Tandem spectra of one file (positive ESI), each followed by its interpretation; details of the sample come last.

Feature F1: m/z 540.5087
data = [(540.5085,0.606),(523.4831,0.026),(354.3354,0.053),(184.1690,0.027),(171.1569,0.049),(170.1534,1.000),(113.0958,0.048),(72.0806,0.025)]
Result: Tentative composition C32H66N3O3+. Confidence 0.61. RT 461 s.
Peaks:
  113.0958 = C7H13O+
  170.1534 = C10H20NO+
  354.3354 = C22H44NO2+
  540.5085 = C32H66N3O3+ (precursor)

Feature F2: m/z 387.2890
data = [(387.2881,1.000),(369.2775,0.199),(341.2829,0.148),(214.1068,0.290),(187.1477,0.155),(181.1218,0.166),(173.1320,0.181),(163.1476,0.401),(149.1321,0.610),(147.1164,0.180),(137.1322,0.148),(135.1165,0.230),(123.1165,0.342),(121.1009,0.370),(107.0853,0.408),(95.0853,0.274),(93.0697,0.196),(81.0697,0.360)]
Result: Composition C25H39O3+; not identified further. Confidence 1.00. RT 448 s.
Peaks:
  81.0697 = C6H9+
  93.0697 = C7H9+
  95.0853 = C7H11+
  107.0853 = C8H11+
  123.1165 = C9H15+
  135.1165 = C10H15+
  137.1322 = C10H17+
  147.1164 = C11H15+
  149.1321 = C11H17+
  163.1476 = C12H19+
  173.1320 = C13H17+
  181.1218 = C11H17O2+
  187.1477 = C14H19+
  341.2829 = C24H37O+
  369.2775 = C25H37O2+
  387.2881 = C25H39O3+ (precursor)

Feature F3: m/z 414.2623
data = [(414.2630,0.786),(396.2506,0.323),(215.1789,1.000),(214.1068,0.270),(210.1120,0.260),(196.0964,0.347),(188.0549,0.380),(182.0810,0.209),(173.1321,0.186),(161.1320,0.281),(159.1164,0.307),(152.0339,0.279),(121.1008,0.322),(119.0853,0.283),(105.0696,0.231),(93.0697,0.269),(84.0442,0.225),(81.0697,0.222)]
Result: C25H36NO4+; most likely C25H35NO4 as [M+H]+. No structure assigned. Confidence 0.93. RT 458 s.
Possible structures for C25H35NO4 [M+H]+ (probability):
  0.48 Phomasetin, CC=CC=CC1C(C)=CC2CC(C)CCC2C1(C)C(O)=C1C(=O)C(CO)N(C)C1=O
  0.16 Coniosetin, CC=CC=CC1C(C)=CC2CC(C)CCC2C1(C)C(O)=C1C(=O)C(C(C)O)N=C1O
  0.36 none of these
Peaks:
  81.0697 = C6H9+
  84.0442 = C4H6NO+
  93.0697 = C7H9+
  105.0696 = C8H9+
  119.0853 = C9H11+
  152.0339 = C7H6NO3+
  159.1164 = C12H15+
  161.1320 = C12H17+
  173.1321 = C13H17+
  182.0810 = C9H12NO3+
  196.0964 = C10H14NO3+
  210.1120 = C11H16NO3+
  214.1068 = C10H16NO4+
  215.1789 = C16H23+
  414.2630 = C25H36NO4+ (precursor)

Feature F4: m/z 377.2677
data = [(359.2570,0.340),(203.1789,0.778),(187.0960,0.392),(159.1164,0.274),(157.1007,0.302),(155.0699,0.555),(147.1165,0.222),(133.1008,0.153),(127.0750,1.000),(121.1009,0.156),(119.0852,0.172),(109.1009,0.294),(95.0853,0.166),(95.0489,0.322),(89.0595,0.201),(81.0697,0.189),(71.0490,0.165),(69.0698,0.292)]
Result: Composition C23H37O4+; not identified further. Confidence 1.00. RT 449 s.
Peaks:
  69.0698 = C5H9+
  71.0490 = C4H7O+
  81.0697 = C6H9+
  95.0489 = C6H7O+
  95.0853 = C7H11+
  109.1009 = C8H13+
  119.0852 = C9H11+
  127.0750 = C7H11O2+
  133.1008 = C10H13+
  147.1165 = C11H15+
  155.0699 = C8H11O3+
  157.1007 = C12H13+
  159.1164 = C12H15+
  187.0960 = C9H15O4+
  203.1789 = C15H23+
  359.2570 = C23H35O3+

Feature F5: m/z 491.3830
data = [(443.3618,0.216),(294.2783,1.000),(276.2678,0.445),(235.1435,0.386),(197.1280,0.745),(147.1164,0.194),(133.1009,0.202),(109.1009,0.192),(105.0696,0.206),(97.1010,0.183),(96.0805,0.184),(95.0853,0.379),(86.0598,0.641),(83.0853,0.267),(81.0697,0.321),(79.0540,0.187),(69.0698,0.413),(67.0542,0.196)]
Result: Composition C29H51N2O4+; not identified further. Confidence 0.95. RT 458 s.
Peaks:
  67.0542 = C5H7+
  69.0698 = C5H9+
  79.0540 = C6H7+
  81.0697 = C6H9+
  83.0853 = C6H11+
  86.0598 = C4H8NO+
  95.0853 = C7H11+
  96.0805 = C6H10N+
  97.1010 = C7H13+
  105.0696 = C8H9+
  109.1009 = C8H13+
  133.1009 = C10H13+
  147.1164 = C11H15+
  197.1280 = C10H17N2O2+
  235.1435 = C13H19N2O2+
  276.2678 = C19H34N+
  294.2783 = C19H36NO+
  443.3618 = C28H47N2O2+

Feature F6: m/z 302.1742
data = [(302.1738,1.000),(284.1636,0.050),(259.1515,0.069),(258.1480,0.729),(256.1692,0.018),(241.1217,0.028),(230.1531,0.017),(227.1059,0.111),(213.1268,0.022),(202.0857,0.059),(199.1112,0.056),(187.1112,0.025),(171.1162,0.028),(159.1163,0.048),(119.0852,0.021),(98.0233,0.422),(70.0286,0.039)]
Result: C18H24NO3+; most likely C18H23NO3 as [M+H]+. No structure assigned. Confidence 0.84. RT 438 s.
Peaks:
  70.0286 = C3H4NO+
  98.0233 = C4H4NO2+
  159.1163 = C12H15+
  199.1112 = C14H15O+
  202.0857 = C12H12NO2+
  227.1059 = C15H15O2+
  258.1480 = C16H20NO2+
  284.1636 = C18H22NO2+
  302.1738 = C18H24NO3+ (precursor)

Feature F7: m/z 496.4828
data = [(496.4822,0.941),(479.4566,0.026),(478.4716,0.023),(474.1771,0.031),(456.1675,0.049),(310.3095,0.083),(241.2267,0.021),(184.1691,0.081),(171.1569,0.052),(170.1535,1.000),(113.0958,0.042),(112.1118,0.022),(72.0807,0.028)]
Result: C30H62N3O2+; most likely C30H61N3O2 as [M+H]+. No structure assigned. Class: Fatty Acyls. Confidence 0.92. RT 445 s.
Possible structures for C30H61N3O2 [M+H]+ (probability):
  0.11 CCCCCCCCCCCCCCCC(=O)NCCCCNCCCNC(=O)CCCCCC (in silico)
  0.89 none of these
Peaks:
  113.0958 = C7H13O+
  170.1535 = C10H20NO+
  184.1691 = C11H22NO+
  310.3095 = C20H40NO+
  496.4822 = C30H62N3O2+ (precursor)

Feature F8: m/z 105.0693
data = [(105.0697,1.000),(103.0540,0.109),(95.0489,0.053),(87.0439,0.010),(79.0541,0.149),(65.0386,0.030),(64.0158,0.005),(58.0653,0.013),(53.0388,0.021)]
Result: Composition C8H9+; not identified further. Confidence 1.00. RT 436 s.
Peaks:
  53.0388 = C4H5+
  65.0386 = C5H5+
  79.0541 = C6H7+
  105.0697 = C8H9+ (precursor)

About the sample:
Organism: Alternaria
MS platform: Q Exactive
Run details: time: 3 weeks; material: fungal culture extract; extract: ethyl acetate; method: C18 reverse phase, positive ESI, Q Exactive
Data set: Chemical and Genetic Fungal Diversity
Keywords: LCMS, ALTERNARIA
Accession: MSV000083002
